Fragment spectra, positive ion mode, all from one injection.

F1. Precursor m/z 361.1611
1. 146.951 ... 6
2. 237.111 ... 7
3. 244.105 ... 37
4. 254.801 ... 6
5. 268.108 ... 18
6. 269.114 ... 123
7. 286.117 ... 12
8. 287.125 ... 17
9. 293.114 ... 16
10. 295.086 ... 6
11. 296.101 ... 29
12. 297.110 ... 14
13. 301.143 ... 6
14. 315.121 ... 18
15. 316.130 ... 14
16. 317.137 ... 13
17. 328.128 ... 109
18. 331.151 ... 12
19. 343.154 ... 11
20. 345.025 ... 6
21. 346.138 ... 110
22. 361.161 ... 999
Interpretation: C15H25N2O8+; most likely C15H24N2O8 as [M+H]+. No structure assigned. Class: Carboxylic acids and derivatives. Retention time: 77 s.
Assigned peaks: 269.114 C12H17N2O5+ loss of C3H8O3; 287.125 C12H19N2O6+ loss of C3H6O2; 293.114 C14H17N2O5+ loss of CH8O3; 296.101 C13H16N2O6+•; 315.121 C13H19N2O7+ loss of C2H6O; 328.128 C14H20N2O7+•; 331.151 C14H23N2O7+ loss of CH2O; 346.138 C14H22N2O8+•; 361.161 C15H25N2O8+ (precursor)

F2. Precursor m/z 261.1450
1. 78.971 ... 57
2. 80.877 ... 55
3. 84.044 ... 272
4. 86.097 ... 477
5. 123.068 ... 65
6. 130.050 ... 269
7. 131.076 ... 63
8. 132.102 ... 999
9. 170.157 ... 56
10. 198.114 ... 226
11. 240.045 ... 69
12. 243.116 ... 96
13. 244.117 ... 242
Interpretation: [M+H]+, C11H20N2O5, CC(C)CC(NC(=O)CCC(N)C(=O)O)C(=O)O, gamma-Glutamylleucine [level 2] Regioisomers cannot be ruled out by MS2. Belongs to Organic acids and derivatives > Carboxylic acids and derivatives. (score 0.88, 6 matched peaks). Retention time: 187 s.
Assigned peaks: 84.044 C4H6NO+ loss of C7H15NO4; 86.097 C5H12N+ loss of C6H9NO5; 130.050 C5H8NO3+ loss of C6H13NO2; 132.102 C6H14NO2+ loss of C5H7NO3; 198.114 C10H16NO3+ loss of CH5NO2

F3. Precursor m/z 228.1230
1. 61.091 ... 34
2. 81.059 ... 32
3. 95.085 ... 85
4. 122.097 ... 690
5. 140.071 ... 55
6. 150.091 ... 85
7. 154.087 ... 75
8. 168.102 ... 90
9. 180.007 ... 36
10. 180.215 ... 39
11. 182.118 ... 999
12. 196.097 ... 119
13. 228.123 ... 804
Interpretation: C11H18NO4+; most likely C11H17NO4 as [M+H]+. No structure assigned. Class: Carboxylic acids and derivatives. Retention time: 197 s.
Possible structures for C11H17NO4 [M+H]+ (probability): C=C(C)C1CNC(C(=O)O)C1CC(=O)OC (in silico) 0.15; something else 0.85
Assigned peaks: 95.085 C7H11+ loss of C4H7NO4; 122.097 C8H12N+ loss of C3H6O4; 140.071 C7H10NO2+ loss of C4H8O2; 150.091 C9H12NO+ loss of C2H6O3; 154.087 C8H12NO2+ loss of C3H6O2; 168.102 C9H14NO2+ loss of C2H4O2; 182.118 C10H16NO2+ loss of CH2O2; 196.097 C10H14NO3+ loss of CH4O; 228.123 C11H18NO4+ (precursor)

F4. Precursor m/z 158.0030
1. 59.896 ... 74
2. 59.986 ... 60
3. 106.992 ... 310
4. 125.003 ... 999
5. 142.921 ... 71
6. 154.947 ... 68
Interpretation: Not annotated. Retention time: 160 s.

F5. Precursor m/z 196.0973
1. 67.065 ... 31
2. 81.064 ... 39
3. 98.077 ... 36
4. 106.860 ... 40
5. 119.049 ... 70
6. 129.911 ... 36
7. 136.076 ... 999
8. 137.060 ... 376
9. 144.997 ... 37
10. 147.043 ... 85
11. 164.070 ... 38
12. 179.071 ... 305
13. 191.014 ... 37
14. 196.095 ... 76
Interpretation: Neutral formula C10H13NO3 ([M+H]+); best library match Tyrosine methyl ester, SMILES C(N)(Cc1ccc(O)cc1)C(=O)OC. Compound class: Carboxylic acids and derivatives. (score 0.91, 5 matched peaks). Retention time: 154 s.
Assigned peaks: 119.049 C8H7O+ loss of C2H7NO2; 136.076 C8H10NO+ tyrosine immonium; 137.060 C8H9O2+ loss of C2H5NO; 179.071 C10H11O3+ loss of NH3; 196.095 C10H14NO3+ (precursor)

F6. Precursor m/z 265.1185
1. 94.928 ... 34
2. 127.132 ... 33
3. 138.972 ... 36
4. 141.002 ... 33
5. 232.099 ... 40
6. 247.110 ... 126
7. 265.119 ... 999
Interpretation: Unassigned. Retention time: 218 s.

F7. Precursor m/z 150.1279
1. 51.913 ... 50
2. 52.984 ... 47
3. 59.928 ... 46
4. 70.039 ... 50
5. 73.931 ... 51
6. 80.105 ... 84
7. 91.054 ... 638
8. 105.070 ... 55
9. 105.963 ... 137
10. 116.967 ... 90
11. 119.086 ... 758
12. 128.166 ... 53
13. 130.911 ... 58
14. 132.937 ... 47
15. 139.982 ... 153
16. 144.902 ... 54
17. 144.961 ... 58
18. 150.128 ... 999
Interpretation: Ion formula C10H16N+; adduct and structure open. Class: Benzene and substituted derivatives. Retention time: 229 s.
Assigned peaks: 91.054 C7H7+ loss of C3H9N; 105.070 C8H9+ loss of C2H7N; 119.086 C9H11+ loss of CH5N; 150.128 C10H16N+ (precursor)

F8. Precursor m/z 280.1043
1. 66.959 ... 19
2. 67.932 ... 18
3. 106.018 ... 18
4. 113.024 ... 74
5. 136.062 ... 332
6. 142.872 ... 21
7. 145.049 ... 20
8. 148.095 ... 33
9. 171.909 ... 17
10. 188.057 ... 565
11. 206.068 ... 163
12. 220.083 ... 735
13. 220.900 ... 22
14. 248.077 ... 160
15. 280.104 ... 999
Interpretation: C11H14N5O4+; most likely C11H13N5O4 as [M+H]+. No structure assigned. Class: Carboxylic acids and derivatives. Retention time: 215 s.
Possible structures for C11H13N5O4 [M+H]+ (probability): COC(=O)CC(Nc1ncnc2nc[nH]c12)C(=O)OC (in silico) 0.17; something else 0.83
Assigned peaks: 113.024 C5H5O3+ loss of C6H9N5O; 136.062 C5H6N5+ loss of C6H8O4; 188.057 C8H6N5O+ loss of C3H8O3; 206.068 C8H8N5O2+ loss of C3H6O2; 220.083 C9H10N5O2+ loss of C2H4O2; 280.104 C11H14N5O4+ (precursor)

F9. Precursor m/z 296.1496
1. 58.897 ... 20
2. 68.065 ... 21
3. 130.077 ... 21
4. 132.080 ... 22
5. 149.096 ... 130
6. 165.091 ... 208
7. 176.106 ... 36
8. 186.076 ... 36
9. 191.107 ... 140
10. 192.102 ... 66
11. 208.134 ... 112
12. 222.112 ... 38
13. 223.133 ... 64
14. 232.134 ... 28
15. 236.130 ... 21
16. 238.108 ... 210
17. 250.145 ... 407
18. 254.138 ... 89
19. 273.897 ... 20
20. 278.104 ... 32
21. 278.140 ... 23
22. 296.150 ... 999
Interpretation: C15H22NO5+; most likely C15H21NO5 as [M+H]+. No structure assigned. Retention time: 213 s.
Assigned peaks: 149.096 C10H13O+ loss of C5H9NO4; 165.091 C10H13O2+ loss of C5H9NO3; 186.076 C8H12NO4+ loss of C7H10O; 191.107 C12H15O2+ loss of C3H7NO3; 192.102 C11H14NO2+ loss of C4H8O3; 208.134 C12H18NO2+ loss of C3H4O3; 222.112 C12H16NO3+ loss of C3H6O2; 223.133 C13H19O3+ loss of C2H3NO2; 232.134 C14H18NO2+ loss of CH2O2 + H2O; 238.108 C12H16NO4+ loss of C3H6O; 250.145 C14H20NO3+ loss of CH2O2; 254.138 C13H20NO4+ loss of C2H2O; 278.140 C15H20NO4+ loss of H2O; 296.150 C15H22NO5+ (precursor)

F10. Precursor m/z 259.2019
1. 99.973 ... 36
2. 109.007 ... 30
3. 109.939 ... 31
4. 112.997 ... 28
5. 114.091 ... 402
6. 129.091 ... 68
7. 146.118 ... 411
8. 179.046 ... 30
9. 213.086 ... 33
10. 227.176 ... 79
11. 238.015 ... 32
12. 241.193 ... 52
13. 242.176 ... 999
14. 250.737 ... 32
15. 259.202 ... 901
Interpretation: C13H27N2O3+; most likely C13H26N2O3 as [M+H]+. No structure assigned. Class: Fatty Acyls. Retention time: 226 s.
Possible structures for C13H26N2O3 [M+H]+ (probability): methyl 6-(6-aminohexanoylamino)hexanoate, COC(=O)CCCCCNC(=O)CCCCCN (in silico) 0.21; something else 0.79
Assigned peaks: 114.091 C6H12NO+ loss of C7H15NO2; 129.091 C7H13O2+ loss of C6H14N2O; 146.118 C7H16NO2+ loss of C6H11NO; 227.176 C12H23N2O2+ loss of CH4O; 241.193 C13H25N2O2+ loss of H2O; 242.176 C13H24NO3+ loss of NH3; 259.202 C13H27N2O3+ (precursor)

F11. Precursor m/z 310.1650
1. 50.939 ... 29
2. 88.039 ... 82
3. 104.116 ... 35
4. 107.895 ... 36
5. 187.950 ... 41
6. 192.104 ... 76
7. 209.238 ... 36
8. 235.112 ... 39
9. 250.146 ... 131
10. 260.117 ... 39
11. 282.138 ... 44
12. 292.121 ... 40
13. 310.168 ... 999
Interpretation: Unknown. Retention time: 218 s.

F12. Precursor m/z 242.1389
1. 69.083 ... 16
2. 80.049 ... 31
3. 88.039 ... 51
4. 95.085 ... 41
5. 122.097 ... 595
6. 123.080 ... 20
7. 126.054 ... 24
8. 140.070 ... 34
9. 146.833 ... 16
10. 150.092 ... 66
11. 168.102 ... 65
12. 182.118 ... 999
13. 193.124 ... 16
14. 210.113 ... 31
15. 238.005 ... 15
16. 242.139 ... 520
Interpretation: Ion formula C12H20NO4+; adduct and structure open. Class: Carboxylic acids and derivatives. Retention time: 235 s.
Assigned peaks: 88.039 C3H6NO2+ loss of C9H14O2; 95.085 C7H11+ loss of C5H9NO4; 122.097 C8H12N+ loss of C4H8O4; 150.092 C9H12NO+ loss of C3H8O3; 168.102 C9H14NO2+ loss of C3H6O2; 182.118 C10H16NO2+ loss of C2H4O2; 242.139 C12H20NO4+ (precursor)

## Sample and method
Listed for the study as a whole: Synechococcus, environmental samples
Instrument: LTQ Orbitrap Elite
Preparation in this study: Solid-phase extraction (PPL) of dissolved organic matter; LC-MS/MS on LTQ Orbitrap Elite in positive mode.
Sample metadata: method: LTQ Orbitrap Elite, positive mode, MS2; material: algal extract
Data set: DOM Interlab-LC-MS 2021 Lab 04
